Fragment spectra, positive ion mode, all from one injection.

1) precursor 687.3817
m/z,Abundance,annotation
70.065,265,C4H8N+
86.096,103,C5H12N+
110.071,225,C5H8N3+
183.150,611,C10H19N2O+
211.145,464,C11H19N2O2+
221.104,348,
223.156,243,
229.155,810,C11H21N2O3+
249.099,1000,
251.150,247,
326.207,164,
334.188,57,
362.182,386,
572.319,97,
685.354,83,
687.381,985,precursor
Identity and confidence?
C33H51N8O8+; most likely C33H50N8O8 as [M+H]+. No structure assigned. Likely class: Polypeptides. Estimated probability 0.91. Elutes at 5.6 min.

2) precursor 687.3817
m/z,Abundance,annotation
70.065,221,C4H8N+
110.071,231,C5H8N3+
183.150,625,C10H19N2O+
211.145,512,C11H19N2O2+
221.104,364,C10H13N4O2+
223.156,319,
229.155,839,C11H21N2O3+
230.159,57,
235.119,39,
249.099,1000,
251.151,246,
326.209,144,
334.189,71,
362.184,423,
572.319,98,
685.368,68,
687.381,933,precursor
Identity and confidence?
C33H51N8O8+; most likely C33H50N8O8 as [M+H]+. No structure assigned. Likely class: Polypeptides. Estimated probability 0.91. Elutes at 5.6 min.

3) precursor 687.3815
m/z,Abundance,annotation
70.065,226,C4H8N+
110.071,231,C5H8N3+
138.066,41,C6H8N3O+
183.150,603,C10H19N2O+
211.145,514,C11H19N2O2+
212.148,51,
221.104,378,
223.155,308,
229.155,787,C11H21N2O3+
249.099,1000,
251.151,230,
326.209,137,
334.190,72,
362.183,374,
572.320,97,
687.381,862,precursor
What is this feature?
C33H51N8O8+; most likely C33H50N8O8 as [M+H]+. No structure assigned. Estimated probability 0.91. Elutes at 5.6 min.

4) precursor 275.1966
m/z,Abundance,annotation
70.065,317,C4H8N+
86.060,512,C4H8NO+
96.044,35,
114.055,478,C5H8NO2+
116.071,444,C5H10NO2+
131.082,1000,C5H11N2O2+
149.092,379,C5H13N2O3+
257.187,85,C13H25N2O3+ (loss of H2O)
275.197,534,precursor
Best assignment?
C13H27N2O4+; most likely C13H26N2O4 as [M+H]+. No structure assigned. Estimated probability 0.99. Elutes at 5.7 min.
Chance of each structure for C13H26N2O4 [M+H]+: CCCCCCCC(=O)N(O)CCCC(N)C(=O)O (in silico) (0.13) | none of these (0.87)

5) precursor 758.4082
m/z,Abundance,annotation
70.065,312,C4H8N+
120.081,46,C8H10N+
143.119,34,
169.097,52,C8H13N2O2+
171.113,70,C8H15N2O2+
199.108,264,C9H15N2O3+
217.134,448,C13H17N2O+
227.103,631,
229.119,176,
245.129,248,C14H17N2O2+
247.130,115,
268.167,110,
320.137,51,
326.171,58,
344.182,1000,
491.251,57,
588.303,142,
758.408,962,precursor
Annotation?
C37H56N7O10+; most likely C37H55N7O10 as [M+H]+. No structure assigned. Estimated probability 0.98. Elutes at 5.7 min.
Chance of each structure for C37H55N7O10 [M+H]+: CC(NC(=O)C(N)C(C)C)C(=O)N1CCCC1C(=O)NC(Cc1ccccc1)C(=O)N1CCCC1C(=O)NC(CCC(=O)O)C(=O)NC(C(=O)O)C(C)C (in silico) (0.19) | none of these (0.81)

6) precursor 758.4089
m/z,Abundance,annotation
70.064,341,C4H8N+
120.081,62,C8H10N+
169.098,55,C8H13N2O2+
171.113,86,C8H15N2O2+
183.149,34,
199.108,253,C9H15N2O3+
217.134,463,C13H17N2O+
227.103,614,
229.119,190,
245.128,253,C14H17N2O2+
247.130,114,
268.166,112,C13H22N3O3+
326.172,65,
344.182,954,
491.252,72,
588.303,127,
758.408,1000,precursor
Best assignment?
C37H56N7O10+; most likely C37H55N7O10 as [M+H]+. No structure assigned. Estimated probability 0.97. Elutes at 5.7 min.
Chance of each structure for C37H55N7O10 [M+H]+: CC(NC(=O)C(N)C(C)C)C(=O)N1CCCC1C(=O)NC(Cc1ccccc1)C(=O)N1CCCC1C(=O)NC(CCC(=O)O)C(=O)NC(C(=O)O)C(C)C (in silico) (0.19) | none of these (0.81)

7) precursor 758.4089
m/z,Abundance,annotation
70.064,389,C4H8N+
110.071,47,C5H8N3+
120.081,76,C8H10N+
143.118,41,C7H15N2O+
169.097,51,C8H13N2O2+
171.114,77,C8H15N2O2+
199.108,241,C9H15N2O3+
217.134,432,C13H17N2O+
227.103,644,
229.119,157,
245.129,302,C14H17N2O2+
247.130,105,
268.166,88,C13H22N3O3+
320.136,67,
344.182,905,
491.250,68,
588.303,119,
758.408,1000,precursor
Annotation?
C37H56N7O10+; most likely C37H55N7O10 as [M+H]+. No structure assigned. Likely class: Carboxylic acids and derivatives. Estimated probability 0.97. Elutes at 5.8 min.
Chance of each structure for C37H55N7O10 [M+H]+: CC(NC(=O)C(N)C(C)C)C(=O)N1CCCC1C(=O)NC(Cc1ccccc1)C(=O)N1CCCC1C(=O)NC(CCC(=O)O)C(=O)NC(C(=O)O)C(C)C (in silico) (0.19) | none of these (0.81)

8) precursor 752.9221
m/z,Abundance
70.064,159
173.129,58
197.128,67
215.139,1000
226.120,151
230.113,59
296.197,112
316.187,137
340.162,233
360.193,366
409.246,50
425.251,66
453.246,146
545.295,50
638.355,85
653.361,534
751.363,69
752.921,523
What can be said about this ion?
No confident match or formula. Elutes at 6.0 min.

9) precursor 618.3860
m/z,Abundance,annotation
70.065,199,C4H8N+
86.096,152,C5H12N+
136.076,192,C8H10NO+
183.149,52,C10H19N2O+
229.156,1000,C11H21N2O3+
230.158,127,
249.160,223,C14H21N2O2+
277.156,93,C15H21N2O3+
390.239,71,C21H32N3O4+
487.778,42,
616.846,46,
618.385,116,precursor
What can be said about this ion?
C32H52N5O7+; most likely C32H51N5O7 as [M+H]+. No structure assigned. Estimated probability 0.99. Elutes at 6.3 min.

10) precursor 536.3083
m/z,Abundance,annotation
70.064,344,C4H8N+
110.071,51,C5H8N3+
126.055,49,C6H8NO2+
229.155,688,C11H21N2O3+
326.207,1000,C16H28N3O4+
Which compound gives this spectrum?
C26H42N5O7+; most likely C26H41N5O7 as [M+H]+. No structure assigned. Likely class: Polypeptides. Estimated probability 1.00. Elutes at 6.4 min.
Chance of each structure for C26H41N5O7 [M+H]+: CC(C)CC(NC(=O)C1CCCN1C(=O)C1CCCN1C(=O)C(NC(=O)C1CCC(=O)N1)C(C)C)C(=O)O (in silico) (0.08) | CCC(C)C(NC(=O)C1CCCN1C(=O)C1CCCN1C(=O)C(NC(=O)C1CCC(=O)N1)C(C)C)C(=O)O (in silico) (0.05) | none of these (0.87)

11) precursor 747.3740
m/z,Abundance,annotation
70.065,423,C4H8N+
86.096,245,C5H12N+
116.071,163,C5H10NO2+
136.076,76,C8H10NO+
183.150,73,C10H19N2O+
211.145,75,C11H19N2O2+
213.123,182,C10H17N2O3+
217.135,39,
229.156,104,C11H21N2O3+
233.129,1000,C13H17N2O2+
244.130,125,C10H18N3O4+
261.124,298,C14H17N2O3+
376.187,531,
632.307,289,C34H42N5O7+
747.371,286,precursor
What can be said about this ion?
C39H51N6O9+; most likely C39H50N6O9 as [M+H]+. No structure assigned. Estimated probability 0.97. Elutes at 6.4 min.
Chance of each structure for C39H50N6O9 [M+H]+: CC(C)CC(NC(=O)C(Cc1ccccc1)NC(=O)C1CCC(=O)N1)C(=O)N1CCCC1C(=O)NC(Cc1ccc(O)cc1)C(=O)N1CCCC1C(=O)O (in silico) (0.16) | none of these (0.84)

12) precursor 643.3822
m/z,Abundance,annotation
70.065,608,C4H8N+
86.096,84,C5H12N+
120.081,82,C8H10N+
155.082,211,C7H11N2O2+
183.149,130,C10H19N2O+
211.143,41,C11H19N2O2+
217.134,514,C13H17N2O+
226.155,39,
229.156,1000,C11H21N2O3+
245.130,103,
268.167,100,
274.156,146,
302.150,41,C16H20N3O3+
415.234,91,C22H31N4O4+
643.381,929,precursor
Identity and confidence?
C33H51N6O7+; most likely C33H50N6O7 as [M+H]+. No structure assigned. Likely class: Polypeptides. Estimated probability 0.96. Elutes at 6.5 min.

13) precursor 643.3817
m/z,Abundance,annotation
70.064,642,C4H8N+
86.096,81,C5H12N+
127.087,74,C6H11N2O+
155.082,229,C7H11N2O2+
167.083,36,
183.149,85,C10H19N2O+
211.146,38,
217.134,584,C13H17N2O+
229.156,957,C11H21N2O3+
245.130,101,C14H17N2O2+
274.155,151,C15H20N3O2+
302.151,42,
387.240,66,
415.236,79,C22H31N4O4+
473.276,39,
641.363,29,
643.381,1000,precursor
Best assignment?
C33H51N6O7+; most likely C33H50N6O7 as [M+H]+. No structure assigned. Estimated probability 0.96. Elutes at 6.5 min.

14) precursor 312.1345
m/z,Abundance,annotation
108.044,44,C6H6NO+
156.081,341,C11H10N+
168.081,67,C12H10N+
194.097,126,C14H12N+
222.093,50,C15H12NO+ (loss of C2H6N2O2)
295.108,412,C17H15N2O3+ (loss of NH3)
312.134,1000,precursor
What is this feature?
Composition C17H18N3O3+; not identified further. Estimated probability 0.99. Elutes at 6.6 min.

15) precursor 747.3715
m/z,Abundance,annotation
70.065,382,C4H8N+
86.096,236,C5H12N+
116.070,109,C5H10NO2+
136.076,64,C8H10NO+
183.150,36,
211.145,37,
215.140,32,
229.156,35,
233.129,1000,C13H17N2O2+
244.129,106,C10H18N3O4+
261.124,277,C14H17N2O3+
279.134,110,
344.186,50,
376.188,512,
604.311,64,
632.307,310,C34H42N5O7+
747.371,245,precursor
What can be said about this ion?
C39H51N6O9+; most likely C39H50N6O9 as [M+H]+. No structure assigned. Likely class: Polypeptides. Estimated probability 0.98. Elutes at 6.6 min.
Chance of each structure for C39H50N6O9 [M+H]+: CC(C)CC(NC(=O)C(Cc1ccccc1)NC(=O)C1CCC(=O)N1)C(=O)N1CCCC1C(=O)NC(Cc1ccc(O)cc1)C(=O)N1CCCC1C(=O)O (in silico) (0.16) | none of these (0.84)

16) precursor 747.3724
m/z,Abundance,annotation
70.064,377,C4H8N+
86.096,244,C5H12N+
116.071,114,C5H10NO2+
136.076,73,C8H10NO+
183.150,32,
211.144,41,C11H19N2O2+
233.129,1000,C13H17N2O2+
244.129,72,C10H18N3O4+
261.124,256,C14H17N2O3+
279.135,109,
344.188,38,
376.188,365,
604.313,42,
632.308,205,C34H42N5O7+
747.370,202,precursor
Annotation?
C39H51N6O9+; most likely C39H50N6O9 as [M+H]+. No structure assigned. Estimated probability 0.98. Elutes at 6.6 min.
Chance of each structure for C39H50N6O9 [M+H]+: CC(C)CC(NC(=O)C(Cc1ccccc1)NC(=O)C1CCC(=O)N1)C(=O)N1CCCC1C(=O)NC(Cc1ccc(O)cc1)C(=O)N1CCCC1C(=O)O (in silico) (0.16) | none of these (0.84)

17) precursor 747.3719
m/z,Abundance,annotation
70.064,397,C4H8N+
86.096,265,C5H12N+
116.071,130,C5H10NO2+
136.075,73,C8H10NO+
183.149,37,
211.144,32,
230.114,49,C9H16N3O4+
233.129,1000,C13H17N2O2+
261.124,257,C14H17N2O3+
279.135,111,
344.188,37,
376.187,422,
469.246,34,
604.313,44,
632.307,219,C34H42N5O7+
744.885,47,
747.370,207,precursor
Which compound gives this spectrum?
C39H51N6O9+; most likely C39H50N6O9 as [M+H]+. No structure assigned. Estimated probability 0.97. Elutes at 6.7 min.
Chance of each structure for C39H50N6O9 [M+H]+: CC(C)CC(NC(=O)C(Cc1ccccc1)NC(=O)C1CCC(=O)N1)C(=O)N1CCCC1C(=O)NC(Cc1ccc(O)cc1)C(=O)N1CCCC1C(=O)O (in silico) (0.16) | none of these (0.84)

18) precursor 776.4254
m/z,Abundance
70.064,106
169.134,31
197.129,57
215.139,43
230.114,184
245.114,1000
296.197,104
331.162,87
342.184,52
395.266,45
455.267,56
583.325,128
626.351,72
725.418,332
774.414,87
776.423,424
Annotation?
Unknown. Elutes at 6.8 min.

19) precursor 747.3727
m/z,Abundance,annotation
70.064,432,C4H8N+
86.096,224,C5H12N+
116.070,138,C5H10NO2+
136.075,70,C8H10NO+
185.093,49,C8H13N2O3+
199.108,61,C9H15N2O3+
217.134,80,C13H17N2O+
226.155,89,C11H20N3O2+
233.129,1000,C13H17N2O2+
245.130,68,C14H17N2O2+
261.124,311,C14H17N2O3+
279.135,110,
344.183,126,
376.186,528,
604.312,52,
632.308,305,C34H42N5O7+
744.884,212,
747.370,235,precursor
Which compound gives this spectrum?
C39H51N6O9+; most likely C39H50N6O9 as [M+H]+. No structure assigned. Estimated probability 0.95. Elutes at 6.8 min.
Chance of each structure for C39H50N6O9 [M+H]+: CC(C)CC(NC(=O)C(Cc1ccccc1)NC(=O)C1CCC(=O)N1)C(=O)N1CCCC1C(=O)NC(Cc1ccc(O)cc1)C(=O)N1CCCC1C(=O)O (in silico) (0.16) | none of these (0.84)

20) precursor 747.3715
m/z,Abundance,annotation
70.064,441,C4H8N+
86.096,259,C5H12N+
116.071,130,C5H10NO2+
136.076,85,C8H10NO+
183.149,48,C10H19N2O+
199.108,38,
217.134,59,C13H17N2O+
227.102,56,
231.113,38,
233.129,1000,C13H17N2O2+
244.131,47,
261.124,329,C14H17N2O3+
279.134,110,
376.187,524,
604.313,65,
632.307,313,C34H42N5O7+
744.885,161,
747.371,296,precursor
Best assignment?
C39H51N6O9+; most likely C39H50N6O9 as [M+H]+. No structure assigned. Likely class: Polypeptides. Estimated probability 0.97. Elutes at 6.8 min.
Chance of each structure for C39H50N6O9 [M+H]+: CC(C)CC(NC(=O)C(Cc1ccccc1)NC(=O)C1CCC(=O)N1)C(=O)N1CCCC1C(=O)NC(Cc1ccc(O)cc1)C(=O)N1CCCC1C(=O)O (in silico) (0.16) | none of these (0.84)

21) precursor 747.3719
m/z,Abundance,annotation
70.065,360,C4H8N+
86.096,244,C5H12N+
116.071,122,C5H10NO2+
136.076,49,C8H10NO+
183.149,43,C10H19N2O+
211.146,32,
217.135,31,
231.112,35,
233.129,1000,C13H17N2O2+
244.130,38,
261.124,274,C14H17N2O3+
279.134,100,
376.187,524,
469.243,40,
604.311,59,
632.306,293,C34H42N5O7+
744.884,66,
747.370,280,precursor
Identity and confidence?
C39H51N6O9+; most likely C39H50N6O9 as [M+H]+. No structure assigned. Estimated probability 0.98. Elutes at 6.9 min.
Chance of each structure for C39H50N6O9 [M+H]+: CC(C)CC(NC(=O)C(Cc1ccccc1)NC(=O)C1CCC(=O)N1)C(=O)N1CCCC1C(=O)NC(Cc1ccc(O)cc1)C(=O)N1CCCC1C(=O)O (in silico) (0.16) | none of these (0.84)

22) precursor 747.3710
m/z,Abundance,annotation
70.064,406,C4H8N+
86.096,260,C5H12N+
116.071,113,C5H10NO2+
136.076,73,C8H10NO+
183.150,37,
215.139,31,
233.129,1000,C13H17N2O2+
261.124,279,C14H17N2O3+
279.134,114,
372.193,42,
376.187,424,
469.245,32,
604.313,51,
632.307,266,C34H42N5O7+
747.370,197,precursor
Annotation?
C39H51N6O9+; most likely C39H50N6O9 as [M+H]+. No structure assigned. Estimated probability 0.98. Elutes at 6.9 min.
Chance of each structure for C39H50N6O9 [M+H]+: CC(C)CC(NC(=O)C(Cc1ccccc1)NC(=O)C1CCC(=O)N1)C(=O)N1CCCC1C(=O)NC(Cc1ccc(O)cc1)C(=O)N1CCCC1C(=O)O (in silico) (0.16) | none of these (0.84)

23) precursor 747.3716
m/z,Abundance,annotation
70.064,373,C4H8N+
86.096,249,C5H12N+
116.071,119,C5H10NO2+
136.076,64,C8H10NO+
183.150,31,
233.129,1000,C13H17N2O2+
261.123,278,C14H17N2O3+
279.135,99,
376.187,386,
604.314,36,
632.307,226,C34H42N5O7+
747.369,187,precursor
What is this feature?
C39H51N6O9+; most likely C39H50N6O9 as [M+H]+. No structure assigned. Estimated probability 0.95. Elutes at 6.9 min.
Chance of each structure for C39H50N6O9 [M+H]+: CC(C)CC(NC(=O)C(Cc1ccccc1)NC(=O)C1CCC(=O)N1)C(=O)N1CCCC1C(=O)NC(Cc1ccc(O)cc1)C(=O)N1CCCC1C(=O)O (in silico) (0.10) | none of these (0.90)

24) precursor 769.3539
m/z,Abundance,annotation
70.064,126,C4H8N+
120.080,20,C8H10N+
183.149,49,C10H19N2O+
215.140,52,
230.114,133,
398.169,38,
769.352,1000,precursor
Which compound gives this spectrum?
C39H50N6NaO9+; most likely C39H50N6O9 as [M+Na]+. No structure assigned. This ion alone may not settle the call. Estimated probability 0.90. Elutes at 6.9 min.

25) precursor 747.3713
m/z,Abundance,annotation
70.065,360,C4H8N+
86.096,236,C5H12N+
116.071,128,C5H10NO2+
136.076,68,C8H10NO+
211.145,33,
231.114,35,
233.129,1000,C13H17N2O2+
234.132,140,
261.124,287,C14H17N2O3+
279.135,110,
372.193,39,
376.187,447,
469.245,35,
604.312,51,
632.308,257,C34H42N5O7+
747.370,198,precursor
Identity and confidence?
C39H51N6O9+; most likely C39H50N6O9 as [M+H]+. No structure assigned. Likely class: Polypeptides. Estimated probability 0.99. Elutes at 7.0 min.
Chance of each structure for C39H50N6O9 [M+H]+: CC(C)CC(NC(=O)C(Cc1ccccc1)NC(=O)C1CCC(=O)N1)C(=O)N1CCCC1C(=O)NC(Cc1ccc(O)cc1)C(=O)N1CCCC1C(=O)O (in silico) (0.16) | none of these (0.84)

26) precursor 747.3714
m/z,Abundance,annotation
70.064,351,C4H8N+
86.096,235,C5H12N+
116.070,126,C5H10NO2+
136.076,68,C8H10NO+
231.113,36,
233.129,1000,C13H17N2O2+
234.132,149,
261.124,301,C14H17N2O3+
279.135,122,
372.192,45,
376.186,468,
469.245,40,
604.313,49,
632.306,261,C34H42N5O7+
747.369,195,precursor
Annotation?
C39H51N6O9+; most likely C39H50N6O9 as [M+H]+. No structure assigned. Estimated probability 0.98. Elutes at 7.0 min.
Chance of each structure for C39H50N6O9 [M+H]+: CC(C)CC(NC(=O)C(Cc1ccccc1)NC(=O)C1CCC(=O)N1)C(=O)N1CCCC1C(=O)NC(Cc1ccc(O)cc1)C(=O)N1CCCC1C(=O)O (in silico) (0.16) | none of these (0.84)

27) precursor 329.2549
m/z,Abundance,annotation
70.065,131,C4H8N+
72.080,29,C4H10N+
85.101,27,C6H13+
95.085,31,C7H11+
112.087,67,C5H10N3+
116.071,187,C5H10NO2+
130.098,55,C5H12N3O+
141.012,40,
144.045,206,C9H6NO+
158.092,166,C6H12N3O2+
175.119,106,C6H15N4O2+
187.018,16,
255.023,11,
270.206,52,C15H28NO3+ (loss of CH5N3)
329.255,1000,precursor
Annotation?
C16H33N4O3+; most likely C16H32N4O3 as [M+H]+. No structure assigned. Likely class: Carboxylic acids and derivatives. Estimated probability 0.97. Elutes at 7.3 min.
Chance of each structure for C16H32N4O3 [M+H]+: C10:0 N-Acyl Arginine, CCCCCCCCCC(=O)NC(CCCNC(=N)N)C(=O)O (in silico) (0.13) | none of these (0.87)

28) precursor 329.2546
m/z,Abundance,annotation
70.064,133,C4H8N+
72.080,28,C4H10N+
85.101,27,C6H13+
95.085,27,C7H11+
112.087,85,C5H10N3+
115.086,52,C5H11N2O+
116.070,190,C5H10NO2+
130.098,54,C5H12N3O+
141.012,62,
144.044,357,C9H6NO+
158.092,172,C6H12N3O2+
175.119,131,C6H15N4O2+
187.017,21,
270.207,59,C15H28NO3+ (loss of CH5N3)
284.049,31,
329.255,1000,precursor
Which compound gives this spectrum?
C16H33N4O3+; most likely C16H32N4O3 as [M+H]+. No structure assigned. Likely class: Carboxylic acids and derivatives. Estimated probability 0.98. Elutes at 7.3 min.
Chance of each structure for C16H32N4O3 [M+H]+: C10:0 N-Acyl Arginine, CCCCCCCCCC(=O)NC(CCCNC(=N)N)C(=O)O (in silico) (0.13) | none of these (0.87)

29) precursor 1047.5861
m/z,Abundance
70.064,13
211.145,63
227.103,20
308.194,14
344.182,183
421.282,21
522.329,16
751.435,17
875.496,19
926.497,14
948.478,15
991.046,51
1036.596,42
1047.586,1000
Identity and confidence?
No confident match or formula. Elutes at 7.9 min.

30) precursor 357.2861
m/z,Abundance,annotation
70.064,181,C4H8N+
85.100,18,C6H13+
95.086,35,C7H11+
112.087,102,C5H10N3+
116.071,237,C5H10NO2+
130.097,68,C5H12N3O+
158.093,201,C6H12N3O2+
175.119,135,C6H15N4O2+
183.174,19,C12H23O+
298.239,51,C17H32NO3+ (loss of CH5N3)
357.286,1000,precursor
Best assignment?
Tentative: Arg-C12:0 (C18H36N4O3, [M+H]+), CCCCCCCCCCCC(=O)NC(CCCN=C(N)N)C(=O)O, or a close isomer. Chain, branch and double-bond positions are not determined. Elutes at 8.9 min.

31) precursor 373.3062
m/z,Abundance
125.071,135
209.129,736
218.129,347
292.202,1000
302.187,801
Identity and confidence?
Not annotated. Elutes at 9.6 min.

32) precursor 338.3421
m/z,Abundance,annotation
69.069,55,C5H9+
81.070,61,C6H9+
83.085,171,C6H11+
95.085,95,C7H11+
97.101,133,C7H13+
109.101,64,C8H13+
111.117,69,C8H15+
125.096,27,
135.117,56,C10H15+
139.113,23,
149.133,36,C11H17+
156.139,22,
212.201,31,
240.234,20,
303.305,89,C22H39+ (loss of H2O + NH3)
321.315,201,C22H41O+ (loss of NH3)
338.342,1000,precursor
What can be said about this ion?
[M+H]+ of C22H43NO. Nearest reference: FA 22:1 amide; the fit is partial. Elutes at 17.8 min.

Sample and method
Organism: Burkholderia dolosa
Acquired on: impact II
Preparation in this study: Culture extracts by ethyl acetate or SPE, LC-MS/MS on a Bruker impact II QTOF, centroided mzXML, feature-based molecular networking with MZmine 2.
Time: 24 h
Strain: AU0645
Medium: LB
Extract: solid-phase extraction
Dataset: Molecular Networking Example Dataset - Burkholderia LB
Tags: Burkholderia, ornibactin
Accession: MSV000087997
